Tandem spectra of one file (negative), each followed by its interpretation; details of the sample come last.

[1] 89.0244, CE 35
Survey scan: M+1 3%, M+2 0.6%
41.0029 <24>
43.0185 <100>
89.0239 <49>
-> The ion is C3H5O3-. Estimated probability 1.00. Observed at 352 s.
Fragment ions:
- 41.0029 C2HO-
- 43.0185 C2H3O-
- 89.0239 precursor

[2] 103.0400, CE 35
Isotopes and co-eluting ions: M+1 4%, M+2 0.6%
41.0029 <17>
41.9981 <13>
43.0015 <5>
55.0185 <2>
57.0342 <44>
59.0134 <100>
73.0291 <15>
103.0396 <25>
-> The ion is C4H7O3-. Estimated probability 1.00. Observed at 355 s.
Fragment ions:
- 41.0029 C2HO-
- 57.0342 C3H5O-
- 59.0134 C2H3O2-
- 73.0291 C3H5O2-
- 103.0396 precursor

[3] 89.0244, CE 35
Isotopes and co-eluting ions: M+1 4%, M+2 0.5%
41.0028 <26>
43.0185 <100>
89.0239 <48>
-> The ion is C3H5O3-. Estimated probability 1.00. Observed at 338 s.
Fragment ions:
- 41.0028 C2HO-
- 43.0185 C2H3O-
- 89.0239 precursor

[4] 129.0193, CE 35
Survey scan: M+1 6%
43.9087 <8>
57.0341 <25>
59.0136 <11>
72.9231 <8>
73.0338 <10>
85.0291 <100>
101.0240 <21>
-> C5H5O4-; most likely C5H6O4 as [M-H]-. No structure assigned. Estimated probability 0.96. Observed at 360 s.
Fragment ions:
- 57.0341 C3H5O-
- 59.0136 C2H3O2-
- 85.0291 C4H5O2-
- 101.0240 C4H5O3-
Chance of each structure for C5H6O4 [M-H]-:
- Citraconic acid, CC(=CC(=O)O)C(=O)O, p=0.41
- 2-methyl-3,4-dioxobutanoic acid, CC(C(=O)O)C(=O)C=O, p=0.07
- O=C1CCC(C(=O)O)O1, p=0.04
- 2,5-dioxopentanoic acid, O=CCCC(=O)C(=O)O, p=0.04
- other, p=0.44

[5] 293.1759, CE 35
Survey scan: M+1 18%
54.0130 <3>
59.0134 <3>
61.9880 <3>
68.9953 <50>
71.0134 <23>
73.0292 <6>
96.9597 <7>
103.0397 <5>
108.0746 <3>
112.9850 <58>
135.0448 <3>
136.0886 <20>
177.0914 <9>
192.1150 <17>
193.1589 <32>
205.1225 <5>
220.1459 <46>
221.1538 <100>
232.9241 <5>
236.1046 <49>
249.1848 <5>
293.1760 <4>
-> C17H25O4-; most likely C17H26O4 as [M-H]-. No structure assigned. Estimated probability 0.97. Observed at 338 s.
Fragment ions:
- 71.0134 C3H3O2-
- 73.0292 C3H5O2-
- 103.0397 C4H7O3-
- 136.0886 C9H12O-•
- 177.0914 C11H13O2-
- 192.1150 C12H16O2-•
- 193.1589 C13H21O-
- 205.1225 C13H17O2-
- 220.1459 C14H20O2-•
- 221.1538 C14H21O2-
- 236.1046 C13H16O4-•
- 249.1848 C16H25O2-
- 293.1760 precursor
Chance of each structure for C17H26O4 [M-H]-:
- CC(C)(C)C1=CC(O)(CCC(=O)O)C=C(C(C)(C)C)C1=O, p=0.12
- 2-(3,5-ditert-butyl-4-hydroxyphenoxy)propanoic acid, CC(Oc1cc(C(C)(C)C)c(O)c(C(C)(C)C)c1)C(=O)O, p=0.11
- other, p=0.77

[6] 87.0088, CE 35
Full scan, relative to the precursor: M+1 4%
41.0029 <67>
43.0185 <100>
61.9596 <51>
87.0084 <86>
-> The ion is C3H3O3-. Estimated probability 1.00. Observed at 358 s.
Fragment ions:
- 41.0029 C2HO-
- 43.0185 C2H3O-
- 87.0084 precursor

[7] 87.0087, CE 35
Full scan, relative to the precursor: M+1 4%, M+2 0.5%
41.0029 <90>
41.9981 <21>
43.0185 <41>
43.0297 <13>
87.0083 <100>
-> The ion is C3H3O3-. Estimated probability 1.00. Observed at 349 s.
Fragment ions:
- 41.0029 C2HO-
- 43.0185 C2H3O-
- 87.0083 precursor

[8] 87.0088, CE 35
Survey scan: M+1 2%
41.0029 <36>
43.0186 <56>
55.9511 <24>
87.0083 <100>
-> The ion is C3H3O3-. Estimated probability 1.00. Observed at 363 s.
Fragment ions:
- 41.0029 C2HO-
- 43.0186 C2H3O-
- 87.0083 precursor

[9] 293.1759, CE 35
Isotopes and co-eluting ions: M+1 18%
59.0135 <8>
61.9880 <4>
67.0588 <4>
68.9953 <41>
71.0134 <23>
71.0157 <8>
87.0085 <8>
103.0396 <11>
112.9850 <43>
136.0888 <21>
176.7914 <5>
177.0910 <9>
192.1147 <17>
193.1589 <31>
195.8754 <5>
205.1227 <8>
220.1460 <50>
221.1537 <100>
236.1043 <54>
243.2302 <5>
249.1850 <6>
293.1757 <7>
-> The ion is C17H25O4-. Estimated probability 1.00. Observed at 347 s.
Fragment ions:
- 59.0135 C2H3O2-
- 71.0134 C3H3O2-
- 87.0085 C3H3O3-
- 103.0396 C4H7O3-
- 136.0888 C9H12O-•
- 177.0910 C11H13O2-
- 192.1147 C12H16O2-•
- 193.1589 C13H21O-
- 205.1227 C13H17O2-
- 220.1460 C14H20O2-•
- 221.1537 C14H21O2-
- 236.1043 C13H16O4-•
- 249.1850 C16H25O2-
- 293.1757 precursor

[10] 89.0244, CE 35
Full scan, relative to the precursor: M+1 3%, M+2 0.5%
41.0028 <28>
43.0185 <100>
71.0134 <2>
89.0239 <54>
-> The ion is C3H5O3-. Estimated probability 1.00. Observed at 361 s.
Fragment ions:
- 41.0028 C2HO-
- 43.0185 C2H3O-
- 89.0239 precursor

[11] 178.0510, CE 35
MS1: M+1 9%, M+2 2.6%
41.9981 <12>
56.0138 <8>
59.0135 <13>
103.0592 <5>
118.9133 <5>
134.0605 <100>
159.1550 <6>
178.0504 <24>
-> The ion is C9H8NO3-. Estimated probability 1.00. Observed at 338 s.
Fragment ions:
- 41.9981 CNO-
- 56.0138 C2H2NO-
- 59.0135 C2H3O2-
- 134.0605 C8H8NO-
- 178.0504 precursor

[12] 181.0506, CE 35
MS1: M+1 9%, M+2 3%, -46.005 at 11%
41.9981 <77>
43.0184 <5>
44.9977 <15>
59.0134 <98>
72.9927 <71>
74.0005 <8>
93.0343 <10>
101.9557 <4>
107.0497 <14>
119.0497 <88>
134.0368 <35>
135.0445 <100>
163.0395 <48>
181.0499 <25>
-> Level 3: C9H10O4 | [M-H]- | Hydroxyphenyllactic acid or isomer | O=C(O)C(O)Cc1ccc(O)cc1 Could also be 4-Hydroxyphenyllactic acid (CC(O)(C(=O)O)c1ccc(O)cc1). Observed at 349 s.
Fragment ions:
- 44.9977 CHO2-
- 72.9927 C2HO3-
- 93.0343 C6H5O-
- 107.0497 C7H7O-
- 119.0497 C8H7O-
- 134.0368 C8H6O2-•
- 135.0445 C8H7O2-
- 163.0395 C9H7O3-
- 181.0499 precursor

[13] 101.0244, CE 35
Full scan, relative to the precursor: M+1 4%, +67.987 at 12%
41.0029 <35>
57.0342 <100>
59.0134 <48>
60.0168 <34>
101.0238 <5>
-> The ion is C4H5O3-. May be an in-source fragment. Estimated probability 1.00. Observed at 350 s.
Fragment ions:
- 41.0029 C2HO-
- 57.0342 C3H5O-
- 59.0134 C2H3O2-
- 101.0238 precursor

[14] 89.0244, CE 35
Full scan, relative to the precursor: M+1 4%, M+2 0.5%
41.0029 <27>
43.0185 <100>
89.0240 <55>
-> The ion is C3H5O3-. Estimated probability 1.00. Observed at 343 s.
Fragment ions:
- 41.0029 C2HO-
- 43.0185 C2H3O-
- 89.0240 precursor

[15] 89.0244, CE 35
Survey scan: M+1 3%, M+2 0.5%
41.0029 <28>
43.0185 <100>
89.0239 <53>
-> The ion is C3H5O3-. Estimated probability 1.00. Observed at 347 s.
Fragment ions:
- 41.0029 C2HO-
- 43.0185 C2H3O-
- 89.0239 precursor

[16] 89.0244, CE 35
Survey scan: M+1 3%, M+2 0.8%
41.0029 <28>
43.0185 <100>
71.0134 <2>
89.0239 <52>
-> The ion is C3H5O3-. Estimated probability 1.00. Observed at 356 s.
Fragment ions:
- 41.0029 C2HO-
- 43.0185 C2H3O-
- 89.0239 precursor

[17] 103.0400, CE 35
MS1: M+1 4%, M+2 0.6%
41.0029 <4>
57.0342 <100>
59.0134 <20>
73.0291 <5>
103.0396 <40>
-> The ion is C4H7O3-. Estimated probability 1.00. Observed at 344 s.
Fragment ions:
- 57.0342 C3H5O-
- 59.0134 C2H3O2-
- 73.0291 C3H5O2-
- 103.0396 precursor

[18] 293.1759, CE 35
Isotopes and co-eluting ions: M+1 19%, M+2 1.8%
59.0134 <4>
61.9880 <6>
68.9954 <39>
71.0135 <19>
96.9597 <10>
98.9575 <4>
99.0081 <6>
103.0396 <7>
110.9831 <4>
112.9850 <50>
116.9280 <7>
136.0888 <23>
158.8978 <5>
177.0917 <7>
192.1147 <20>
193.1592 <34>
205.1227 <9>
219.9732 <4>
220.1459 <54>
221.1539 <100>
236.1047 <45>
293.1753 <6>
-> C17H25O4-; most likely C17H26O4 as [M-H]-. No structure assigned. Estimated probability 0.96. Observed at 342 s.
Fragment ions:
- 59.0134 C2H3O2-
- 71.0135 C3H3O2-
- 99.0081 C4H3O3-
- 103.0396 C4H7O3-
- 136.0888 C9H12O-•
- 177.0917 C11H13O2-
- 192.1147 C12H16O2-•
- 193.1592 C13H21O-
- 205.1227 C13H17O2-
- 220.1459 C14H20O2-•
- 221.1539 C14H21O2-
- 236.1047 C13H16O4-•
- 293.1753 precursor
Chance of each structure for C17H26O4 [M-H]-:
- CC(C)(C)C1=CC(O)(CCC(=O)O)C=C(C(C)(C)C)C1=O, p=0.12
- 2-(3,5-ditert-butyl-4-hydroxyphenoxy)propanoic acid, CC(Oc1cc(C(C)(C)C)c(O)c(C(C)(C)C)c1)C(=O)O, p=0.11
- other, p=0.77

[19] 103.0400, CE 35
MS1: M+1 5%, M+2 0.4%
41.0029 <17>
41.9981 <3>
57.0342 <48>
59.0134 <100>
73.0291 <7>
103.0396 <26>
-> The ion is C4H7O3-. Estimated probability 1.00. Observed at 350 s.
Fragment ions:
- 41.0029 C2HO-
- 57.0342 C3H5O-
- 59.0134 C2H3O2-
- 73.0291 C3H5O2-
- 103.0396 precursor

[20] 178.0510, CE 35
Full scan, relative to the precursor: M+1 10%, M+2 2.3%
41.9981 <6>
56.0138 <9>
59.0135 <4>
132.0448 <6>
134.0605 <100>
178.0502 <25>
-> The ion is C9H8NO3-. Estimated probability 1.00. Observed at 343 s.
Fragment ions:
- 41.9981 CNO-
- 56.0138 C2H2NO-
- 59.0135 C2H3O2-
- 132.0448 C8H6NO-
- 134.0605 C8H8NO-
- 178.0502 precursor

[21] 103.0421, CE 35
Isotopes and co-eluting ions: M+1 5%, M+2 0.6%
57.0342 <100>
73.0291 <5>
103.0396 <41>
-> The ion is C4H7O3-. Estimated probability 0.92. Observed at 337 s.
Fragment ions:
- 57.0342 C3H5O-
- 73.0291 C3H5O2-
- 103.0396 precursor

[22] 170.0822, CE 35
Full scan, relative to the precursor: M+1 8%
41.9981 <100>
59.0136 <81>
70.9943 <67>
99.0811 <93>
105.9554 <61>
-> The ion is C8H12NO3-. Estimated probability 0.97. Observed at 359 s.
Fragment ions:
- 41.9981 CNO-
- 59.0136 C2H3O2-
- 99.0811 C6H11O-

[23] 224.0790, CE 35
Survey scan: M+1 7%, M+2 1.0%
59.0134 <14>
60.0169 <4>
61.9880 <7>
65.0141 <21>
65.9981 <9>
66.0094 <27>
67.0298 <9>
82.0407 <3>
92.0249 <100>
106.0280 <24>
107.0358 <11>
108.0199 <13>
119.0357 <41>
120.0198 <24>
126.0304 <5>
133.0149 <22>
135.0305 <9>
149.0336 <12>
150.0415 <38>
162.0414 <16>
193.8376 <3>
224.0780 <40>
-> Level 2: Acyclovir | C8H11N5O3 | [M-H]- | n1(COCCO)cnc2c(=O)[nH]c(N)nc21. (Organoheterocyclic compounds > Imidazopyrimidines). Observed at 340 s.
Fragment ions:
- 59.0134 C2H3O2-
- 65.0141 C3HN2-
- 65.9981 C3NO-
- 67.0298 C3H3N2-
- 82.0407 C3H4N3-
- 92.0249 C4H2N3-
- 106.0280 C4H2N4-•
- 107.0358 C4H3N4-
- 108.0199 C4H2N3O-
- 119.0357 C5H3N4-
- 126.0304 C4H4N3O2-
- 135.0305 C5H3N4O-
- 149.0336 C5H3N5O-•
- 150.0415 C5H4N5O- (piece *n1cnc2c(=O)[nH]c(N)nc21)
- 162.0414 C6H4N5O- (piece *Cn1cnc2c(=O)[nH]c(N)nc21)
- 224.0780 precursor

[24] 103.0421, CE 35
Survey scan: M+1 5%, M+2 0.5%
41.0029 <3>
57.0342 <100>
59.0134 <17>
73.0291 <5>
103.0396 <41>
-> The ion is C4H7O3-. Estimated probability 0.92. Observed at 344 s.
Fragment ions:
- 57.0342 C3H5O-
- 59.0134 C2H3O2-
- 73.0291 C3H5O2-
- 103.0396 precursor

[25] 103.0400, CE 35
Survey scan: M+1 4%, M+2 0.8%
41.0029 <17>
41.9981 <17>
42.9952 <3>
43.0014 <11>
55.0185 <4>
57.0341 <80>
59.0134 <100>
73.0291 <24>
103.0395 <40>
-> The ion is C4H7O3-. Estimated probability 1.00. Observed at 360 s.
Fragment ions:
- 41.0029 C2HO-
- 55.0185 C3H3O-
- 57.0341 C3H5O-
- 59.0134 C2H3O2-
- 73.0291 C3H5O2-
- 103.0395 precursor

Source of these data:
Sample origin: Homo sapiens
MS platform: Thermo Orbitrap Fusion Lumos Tribrid
Preparation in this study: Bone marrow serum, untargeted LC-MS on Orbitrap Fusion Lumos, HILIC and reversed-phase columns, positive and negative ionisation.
Material: bone marrow serum
Method: HILIC negative
Clinical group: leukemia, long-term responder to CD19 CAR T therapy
Time: day 28 after CAR T infusion
Treatment: CD19 CAR T cell therapy
Dataset: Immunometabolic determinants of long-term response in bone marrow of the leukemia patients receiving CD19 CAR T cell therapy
